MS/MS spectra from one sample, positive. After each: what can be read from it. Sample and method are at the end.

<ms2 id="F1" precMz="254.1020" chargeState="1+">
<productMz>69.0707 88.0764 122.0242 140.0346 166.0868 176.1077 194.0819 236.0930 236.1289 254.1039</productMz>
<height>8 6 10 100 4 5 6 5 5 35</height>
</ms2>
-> Fragments: 140.0346 C6H6NO3+, 122.0242 C6H4NO2+, 69.0707 C5H9+. C12H16NO5+; most likely C12H15NO5 as [M+H]+. No structure assigned. Observed at 6.3 min.

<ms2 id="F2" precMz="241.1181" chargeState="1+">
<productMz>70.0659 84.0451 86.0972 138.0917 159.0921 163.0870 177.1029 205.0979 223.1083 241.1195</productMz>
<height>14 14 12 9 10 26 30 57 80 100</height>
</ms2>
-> Fragments: 223.1083 C11H15N2O3+, 205.0979 C11H13N2O2+. The ion is C11H17N2O4+. Observed at 6.3 min.

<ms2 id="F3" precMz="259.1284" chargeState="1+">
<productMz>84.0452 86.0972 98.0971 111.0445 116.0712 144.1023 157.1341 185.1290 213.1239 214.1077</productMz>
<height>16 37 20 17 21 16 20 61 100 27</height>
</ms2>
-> C11H19N2O5+; most likely C11H18N2O5 as [M+H]+. No structure assigned. Observed at 6.3 min.

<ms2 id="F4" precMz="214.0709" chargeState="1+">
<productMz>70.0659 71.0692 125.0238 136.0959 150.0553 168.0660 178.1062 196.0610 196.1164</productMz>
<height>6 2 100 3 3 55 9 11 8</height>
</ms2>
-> Fragments: 196.0610 C9H10NO4+, 168.0660 C8H10NO3+, 125.0238 C6H5O3+. C9H12NO5+; most likely C9H11NO5 as [M+H]+. No structure assigned. Likely class: Carboxylic acids and derivatives. Observed at 6.4 min.
Structure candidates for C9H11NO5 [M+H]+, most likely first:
  CC(NC(=O)c1ccc(CO)o1)C(=O)O (in silico) (0.11)
  none of these (0.89)

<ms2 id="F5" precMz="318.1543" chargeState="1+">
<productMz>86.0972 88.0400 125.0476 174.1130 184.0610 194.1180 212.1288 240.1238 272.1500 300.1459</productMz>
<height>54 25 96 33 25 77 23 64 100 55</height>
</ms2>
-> Peaks explained: 272.1500 C13H22NO5+, 240.1238 C12H18NO4+, 194.1180 C11H16NO2+. The ion is C14H24NO7+. Observed at 6.4 min.

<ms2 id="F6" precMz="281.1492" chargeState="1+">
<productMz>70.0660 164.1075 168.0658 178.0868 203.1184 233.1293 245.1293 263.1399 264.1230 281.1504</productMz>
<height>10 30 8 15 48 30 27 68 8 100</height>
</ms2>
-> Assigned ions: 263.1399 C14H19N2O3+, 233.1293 C13H17N2O2+, 203.1184 C12H15N2O+. Ion formula probably C14H21N2O4+. Observed at 6.4 min.

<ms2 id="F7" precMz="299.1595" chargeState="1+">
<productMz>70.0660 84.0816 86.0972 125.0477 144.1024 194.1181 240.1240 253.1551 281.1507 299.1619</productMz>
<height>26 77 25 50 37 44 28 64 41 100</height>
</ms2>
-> Main product ions: 253.1551 C13H21N2O3+, 194.1181 C11H16NO2+, 84.0816 C5H10N+. Ion formula probably C14H23N2O5+. Observed at 6.4 min.

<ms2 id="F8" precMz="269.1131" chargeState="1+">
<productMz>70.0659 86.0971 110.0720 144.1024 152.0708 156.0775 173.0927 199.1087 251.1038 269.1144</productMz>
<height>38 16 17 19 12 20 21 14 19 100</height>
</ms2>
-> Fragments: 251.1038 C12H15N2O4+, 173.0927 C7H13N2O3+, 144.1024 C7H14NO2+, 70.0659 C4H8N+. The ion is C12H17N2O5+. Observed at 6.4 min.

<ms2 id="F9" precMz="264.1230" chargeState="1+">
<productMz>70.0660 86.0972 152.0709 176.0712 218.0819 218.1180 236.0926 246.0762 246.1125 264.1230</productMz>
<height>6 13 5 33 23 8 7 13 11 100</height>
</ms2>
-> The ion is C14H18NO4+. Observed at 6.4 min.

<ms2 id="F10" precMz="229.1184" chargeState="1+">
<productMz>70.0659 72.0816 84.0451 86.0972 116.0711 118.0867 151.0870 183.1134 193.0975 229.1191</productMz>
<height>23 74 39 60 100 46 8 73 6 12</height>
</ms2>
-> Fragment formulas: 183.1134 C9H15N2O2+, 116.0711 C5H10NO2+, 86.0972 C5H12N+, 72.0816 C4H10N+. The ion is C10H17N2O4+. Observed at 6.4 min.

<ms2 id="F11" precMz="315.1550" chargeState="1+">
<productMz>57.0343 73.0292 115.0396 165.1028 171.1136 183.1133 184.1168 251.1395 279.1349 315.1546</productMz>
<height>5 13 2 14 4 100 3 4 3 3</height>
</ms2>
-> C14H23N2O6+; most likely C14H22N2O6 as [M+H]+. No structure assigned. Observed at 6.5 min.

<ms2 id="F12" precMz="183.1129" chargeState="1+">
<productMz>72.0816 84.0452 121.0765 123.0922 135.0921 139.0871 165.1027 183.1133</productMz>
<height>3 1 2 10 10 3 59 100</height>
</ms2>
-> Fragment formulas: 165.1027 C9H13N2O+, 139.0871 C7H11N2O+, 135.0921 C8H11N2+, 123.0922 C7H11N2+. The ion is C9H15N2O2+. Observed at 6.5 min.

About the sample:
Source given for the study: cereal vinegar sediment (food)
Acquired on: Q Exactive HF-X
Material: cereal vinegar sediment
Method: positive mode, HSS T3, Q Exactive HF-X
Extract: 80% methanol
Data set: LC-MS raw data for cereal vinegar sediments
